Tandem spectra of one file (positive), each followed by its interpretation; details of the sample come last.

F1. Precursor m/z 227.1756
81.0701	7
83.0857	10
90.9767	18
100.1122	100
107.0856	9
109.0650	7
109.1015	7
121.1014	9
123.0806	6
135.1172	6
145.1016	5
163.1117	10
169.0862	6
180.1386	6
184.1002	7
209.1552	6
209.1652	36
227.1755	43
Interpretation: Composition C12H23N2O2+; not identified further. (p = 0.94). Retention time: 3.6 min.
Peaks:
227.1755 = precursor
209.1652 = C12H21N2O+
180.1386 = C11H18NO+
163.1117 = C11H15O+
145.1016 = C11H13+
135.1172 = C10H15+
123.0806 = C8H11O+
121.1014 = C9H13+
109.1015 = C8H13+
109.0650 = C7H9O+
107.0856 = C8H11+
100.1122 = C6H14N+
83.0857 = C6H11+
81.0701 = C6H9+

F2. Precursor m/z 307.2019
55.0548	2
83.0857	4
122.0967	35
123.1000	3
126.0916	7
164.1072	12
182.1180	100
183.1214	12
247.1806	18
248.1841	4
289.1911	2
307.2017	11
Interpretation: Best ion formula, uncertain: C17H27N2O3+. (p = 0.51). Retention time: 3.6 min.
Peaks:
307.2017 = precursor
247.1806 = C15H23N2O+
182.1180 = C10H16NO2+
164.1072 = C10H14NO+
126.0916 = C7H12NO+
122.0967 = C8H12N+

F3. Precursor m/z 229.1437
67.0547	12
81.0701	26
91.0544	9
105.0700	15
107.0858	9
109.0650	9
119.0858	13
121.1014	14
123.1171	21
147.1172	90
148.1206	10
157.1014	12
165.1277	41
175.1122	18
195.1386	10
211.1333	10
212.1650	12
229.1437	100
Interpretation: Tentative: FA 12:2;O2 (C12H20O4, [M+H]+). Retention time: 3.6 min.
Peaks:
229.1437 = precursor
175.1122 = C12H15O+
165.1277 = C11H17O+
157.1014 = C12H13+
147.1172 = C11H15+
123.1171 = C9H15+
121.1014 = C9H13+
119.0858 = C9H11+
109.0650 = C7H9O+
107.0858 = C8H11+
105.0700 = C8H9+
91.0544 = C7H7+
81.0701 = C6H9+
67.0547 = C5H7+

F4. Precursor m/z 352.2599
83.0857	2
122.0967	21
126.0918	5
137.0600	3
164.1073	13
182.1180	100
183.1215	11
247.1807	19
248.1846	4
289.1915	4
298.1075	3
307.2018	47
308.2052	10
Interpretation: Best ion formula, uncertain: C19H34N3O3+. (p = 0.82). Retention time: 3.7 min.
Peaks:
307.2018 = C17H27N2O3+
247.1807 = C15H23N2O+
182.1180 = C10H16NO2+
164.1073 = C10H14NO+
126.0918 = C7H12NO+
122.0967 = C8H12N+

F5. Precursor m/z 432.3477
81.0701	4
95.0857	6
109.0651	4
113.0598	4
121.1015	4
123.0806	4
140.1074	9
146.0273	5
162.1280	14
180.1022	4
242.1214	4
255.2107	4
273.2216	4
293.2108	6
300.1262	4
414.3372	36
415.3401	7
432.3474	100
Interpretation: Likely formula C27H45NO3 ([M+H]+, ion C27H46NO3+). Likely class: Steroids and steroid derivatives. (p = 0.92). Retention time: 3.7 min.
Peaks:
432.3474 = precursor
414.3372 = C27H44NO2+
293.2108 = C18H29O3+
273.2216 = C19H29O+
255.2107 = C19H27+
180.1022 = C10H14NO2+
162.1280 = C11H16N+
140.1074 = C8H14NO+
123.0806 = C8H11O+
121.1015 = C9H13+
113.0598 = C6H9O2+
109.0651 = C7H9O+
95.0857 = C7H11+
81.0701 = C6H9+

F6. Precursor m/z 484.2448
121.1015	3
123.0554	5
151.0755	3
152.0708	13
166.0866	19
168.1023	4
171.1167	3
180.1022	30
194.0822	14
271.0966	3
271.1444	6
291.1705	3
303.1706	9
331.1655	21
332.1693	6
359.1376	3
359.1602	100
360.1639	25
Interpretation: Likely formula C26H33N3O6 ([M+H]+, ion C26H34N3O6+). (p = 0.91). Retention time: 3.7 min.
Peaks:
359.1602 = C19H23N2O5+
331.1655 = C18H23N2O4+
303.1706 = C17H23N2O3+
271.1444 = C16H19N2O2+
194.0822 = C10H12NO3+
180.1022 = C10H14NO2+
168.1023 = C9H14NO2+
166.0866 = C9H12NO2+
152.0708 = C8H10NO2+
123.0554 = C6H7N2O+

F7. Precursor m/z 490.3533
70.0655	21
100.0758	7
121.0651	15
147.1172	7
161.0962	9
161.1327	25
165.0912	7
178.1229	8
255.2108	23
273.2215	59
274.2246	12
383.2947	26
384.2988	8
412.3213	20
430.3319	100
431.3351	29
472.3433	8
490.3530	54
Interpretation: Composition C29H48NO5+; not identified further. (p = 1.00). Retention time: 3.7 min.
Peaks:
490.3530 = precursor
472.3433 = C29H46NO4+
430.3319 = C27H44NO3+
412.3213 = C27H42NO2+
383.2947 = C26H39O2+
273.2215 = C19H29O+
255.2108 = C19H27+
178.1229 = C11H16NO+
165.0912 = C10H13O2+
161.1327 = C12H17+
161.0962 = C11H13O+
147.1172 = C11H15+
121.0651 = C8H9O+
100.0758 = C5H10NO+
70.0655 = C4H8N+

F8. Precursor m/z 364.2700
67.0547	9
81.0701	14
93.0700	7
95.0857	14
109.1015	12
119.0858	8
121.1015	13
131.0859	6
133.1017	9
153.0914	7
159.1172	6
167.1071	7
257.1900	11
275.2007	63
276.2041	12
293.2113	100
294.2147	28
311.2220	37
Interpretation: Likely formula C18H34O6 ([M+NH4]+, ion C18H38NO6+). (p = 0.97). Retention time: 3.8 min.
Peaks:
311.2220 = C18H31O4+
293.2113 = C18H29O3+
275.2007 = C18H27O2+
167.1071 = C10H15O2+
159.1172 = C12H15+
153.0914 = C9H13O2+
133.1017 = C10H13+
131.0859 = C10H11+
121.1015 = C9H13+
119.0858 = C9H11+
109.1015 = C8H13+
95.0857 = C7H11+
93.0700 = C7H9+
81.0701 = C6H9+
67.0547 = C5H7+
Structure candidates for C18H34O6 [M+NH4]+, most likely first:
Phloionic acid, O=C(O)CCCCCCCC(O)C(O)CCCCCCCC(=O)O (46%)
not listed (54%)

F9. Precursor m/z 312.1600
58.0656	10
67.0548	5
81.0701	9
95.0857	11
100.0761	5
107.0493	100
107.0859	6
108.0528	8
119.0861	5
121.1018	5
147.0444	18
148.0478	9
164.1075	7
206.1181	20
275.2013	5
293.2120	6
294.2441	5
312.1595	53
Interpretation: Composition C19H22NO3+; not identified further. (p = 0.98). Retention time: 3.8 min.
Peaks:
312.1595 = precursor
206.1181 = C12H16NO2+
164.1075 = C10H14NO+
147.0444 = C9H7O2+
121.1018 = C9H13+
119.0861 = C9H11+
107.0859 = C8H11+
107.0493 = C7H7O+
100.0761 = C5H10NO+
95.0857 = C7H11+
81.0701 = C6H9+
67.0548 = C5H7+
58.0656 = C3H8N+

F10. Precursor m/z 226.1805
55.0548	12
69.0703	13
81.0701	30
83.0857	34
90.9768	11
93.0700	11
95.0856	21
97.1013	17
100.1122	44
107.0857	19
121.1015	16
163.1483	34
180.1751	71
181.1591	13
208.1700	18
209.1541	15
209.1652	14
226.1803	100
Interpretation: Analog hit: FA 13:1;O2 | [M+H-H2O]+ | delta -0.9840 | +HN -O. 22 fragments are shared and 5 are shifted. That gives C13H24NO2+. The formula is firmer than the structure. Retention time: 3.8 min.
Peaks:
226.1803 = precursor
181.1591 = C12H21O+
180.1751 = C12H22N+
163.1483 = C12H19+
121.1015 = C9H13+
107.0857 = C8H11+
97.1013 = C7H13+
95.0856 = C7H11+
93.0700 = C7H9+
83.0857 = C6H11+
81.0701 = C6H9+
69.0703 = C5H9+
55.0548 = C4H7+

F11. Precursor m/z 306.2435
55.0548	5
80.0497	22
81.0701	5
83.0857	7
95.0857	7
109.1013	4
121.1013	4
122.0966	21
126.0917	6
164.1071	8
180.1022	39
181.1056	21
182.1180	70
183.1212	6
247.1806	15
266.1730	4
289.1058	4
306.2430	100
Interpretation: Composition C19H32NO2+; not identified further. (p = 1.00). Retention time: 3.8 min.
Peaks:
306.2430 = precursor
182.1180 = C10H16NO2+
180.1022 = C10H14NO2+
164.1071 = C10H14NO+
126.0917 = C7H12NO+
122.0966 = C8H12N+
121.1013 = C9H13+
109.1013 = C8H13+
95.0857 = C7H11+
83.0857 = C6H11+
81.0701 = C6H9+
80.0497 = C5H6N+
55.0548 = C4H7+

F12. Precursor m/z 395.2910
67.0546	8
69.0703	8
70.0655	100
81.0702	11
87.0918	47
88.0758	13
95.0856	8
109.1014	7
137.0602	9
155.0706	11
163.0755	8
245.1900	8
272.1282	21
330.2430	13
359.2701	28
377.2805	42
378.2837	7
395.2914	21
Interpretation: Likely formula C22H38N2O4 ([M+H]+, ion C22H39N2O4+). (p = 0.81). Retention time: 3.8 min.
Peaks:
395.2914 = precursor
377.2805 = C22H37N2O3+
359.2701 = C22H35N2O2+
330.2430 = C21H32NO2+
245.1900 = C17H25O+
163.0755 = C10H11O2+
155.0706 = C8H11O3+
137.0602 = C8H9O2+
109.1014 = C8H13+
95.0856 = C7H11+
88.0758 = C4H10NO+
87.0918 = C4H11N2+
81.0702 = C6H9+
70.0655 = C4H8N+
69.0703 = C5H9+
67.0546 = C5H7+

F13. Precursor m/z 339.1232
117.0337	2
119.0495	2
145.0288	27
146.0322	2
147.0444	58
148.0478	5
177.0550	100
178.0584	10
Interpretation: C20H18O5, [M+H]+: Demethoxycurcumin or an isomer (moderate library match). COc1cc(C=CC(=O)CC(=O)C=Cc2ccc(O)cc2)ccc1O. Retention time: 3.8 min.
Peaks:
177.0550 = C10H9O3+
147.0444 = C9H7O2+
145.0288 = C9H5O2+
119.0495 = C8H7O+
117.0337 = C8H5O+

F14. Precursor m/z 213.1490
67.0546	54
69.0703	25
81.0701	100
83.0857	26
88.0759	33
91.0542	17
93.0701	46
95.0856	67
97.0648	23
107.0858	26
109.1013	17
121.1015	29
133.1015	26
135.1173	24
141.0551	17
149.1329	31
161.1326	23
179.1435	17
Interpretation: Composition C12H21O3+; not identified further. (p = 1.00). Retention time: 3.8 min.
Peaks:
149.1329 = C11H17+
141.0551 = C7H9O3+
135.1173 = C10H15+
133.1015 = C10H13+
121.1015 = C9H13+
109.1013 = C8H13+
107.0858 = C8H11+
97.0648 = C6H9O+
95.0856 = C7H11+
93.0701 = C7H9+
91.0542 = C7H7+
83.0857 = C6H11+
81.0701 = C6H9+
69.0703 = C5H9+
67.0546 = C5H7+
Structure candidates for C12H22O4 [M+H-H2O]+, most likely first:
Dodecanedioic acid, O=C(O)CCCCCCCCCCC(=O)O (13%)
not listed (87%)

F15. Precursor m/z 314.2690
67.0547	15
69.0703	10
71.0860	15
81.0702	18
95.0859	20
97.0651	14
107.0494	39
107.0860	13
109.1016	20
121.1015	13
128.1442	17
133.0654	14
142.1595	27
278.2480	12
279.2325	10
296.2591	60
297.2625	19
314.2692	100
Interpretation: Composition C18H36NO3+; not identified further. (p = 1.00). Retention time: 3.9 min.
Peaks:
314.2692 = precursor
296.2591 = C18H34NO2+
279.2325 = C18H31O2+
278.2480 = C18H32NO+
142.1595 = C9H20N+
133.0654 = C9H9O+
128.1442 = C8H18N+
121.1015 = C9H13+
109.1016 = C8H13+
107.0860 = C8H11+
107.0494 = C7H7O+
97.0651 = C6H9O+
95.0859 = C7H11+
81.0702 = C6H9+
71.0860 = C5H11+
69.0703 = C5H9+
67.0547 = C5H7+

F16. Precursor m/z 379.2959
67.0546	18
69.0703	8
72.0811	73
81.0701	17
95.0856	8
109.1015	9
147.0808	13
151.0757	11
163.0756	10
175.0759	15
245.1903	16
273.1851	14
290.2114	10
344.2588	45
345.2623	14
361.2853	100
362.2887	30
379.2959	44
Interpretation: Likely formula C22H38N2O3 ([M+H]+, ion C22H39N2O3+). (p = 0.89). Retention time: 3.9 min.
Peaks:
379.2959 = precursor
361.2853 = C22H37N2O2+
344.2588 = C22H34NO2+
290.2114 = C18H28NO2+
245.1903 = C17H25O+
175.0759 = C11H11O2+
163.0756 = C10H11O2+
151.0757 = C9H11O2+
147.0808 = C10H11O+
109.1015 = C8H13+
95.0856 = C7H11+
81.0701 = C6H9+
72.0811 = C4H10N+
69.0703 = C5H9+
67.0546 = C5H7+

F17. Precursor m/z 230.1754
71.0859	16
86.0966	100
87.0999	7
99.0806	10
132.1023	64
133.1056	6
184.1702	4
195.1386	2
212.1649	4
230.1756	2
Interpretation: Likely formula C12H23NO3 ([M+H]+, ion C12H24NO3+). (p = 0.98). Retention time: 3.9 min.
Peaks:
230.1756 = precursor
184.1702 = C11H22NO+
132.1023 = C6H14NO2+
99.0806 = C6H11O+
86.0966 = C5H12N+
71.0859 = C5H11+

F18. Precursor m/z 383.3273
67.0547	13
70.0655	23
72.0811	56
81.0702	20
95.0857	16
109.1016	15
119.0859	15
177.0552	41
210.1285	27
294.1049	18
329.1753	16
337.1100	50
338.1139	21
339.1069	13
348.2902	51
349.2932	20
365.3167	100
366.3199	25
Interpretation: Likely formula C22H42N2O3 ([M+H]+, ion C22H43N2O3+). (p = 0.81). Retention time: 3.9 min.
Peaks:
365.3167 = C22H41N2O2+
348.2902 = C22H38NO2+
119.0859 = C9H11+
109.1016 = C8H13+
95.0857 = C7H11+
81.0702 = C6H9+
72.0811 = C4H10N+
70.0655 = C4H8N+
67.0547 = C5H7+

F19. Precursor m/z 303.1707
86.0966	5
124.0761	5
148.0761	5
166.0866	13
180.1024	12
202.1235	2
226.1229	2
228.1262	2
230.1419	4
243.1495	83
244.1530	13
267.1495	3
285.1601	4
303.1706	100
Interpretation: Composition C17H23N2O3+; not identified further. (p = 0.99). Retention time: 3.9 min.
Peaks:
303.1706 = precursor
285.1601 = C17H21N2O2+
243.1495 = C15H19N2O+
180.1024 = C10H14NO2+
166.0866 = C9H12NO2+
148.0761 = C9H10NO+
124.0761 = C7H10NO+
86.0966 = C5H12N+

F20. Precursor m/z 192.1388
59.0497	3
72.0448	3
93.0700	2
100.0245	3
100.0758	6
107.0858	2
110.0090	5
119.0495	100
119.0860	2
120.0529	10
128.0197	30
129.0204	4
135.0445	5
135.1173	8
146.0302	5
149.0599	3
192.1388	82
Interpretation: Composition C12H18NO+; not identified further. Likely class: Benzene and substituted derivatives. (p = 1.00). Retention time: 3.9 min.
Peaks:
192.1388 = precursor
135.1173 = C10H15+
119.0495 = C8H7O+
100.0758 = C5H10NO+

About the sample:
Organism: Homo sapiens
Acquired on: Q Exactive
Preparation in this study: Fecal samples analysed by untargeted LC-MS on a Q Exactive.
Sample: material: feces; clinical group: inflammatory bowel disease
Data set: IBD Stool Samples Metabolomics
MassIVE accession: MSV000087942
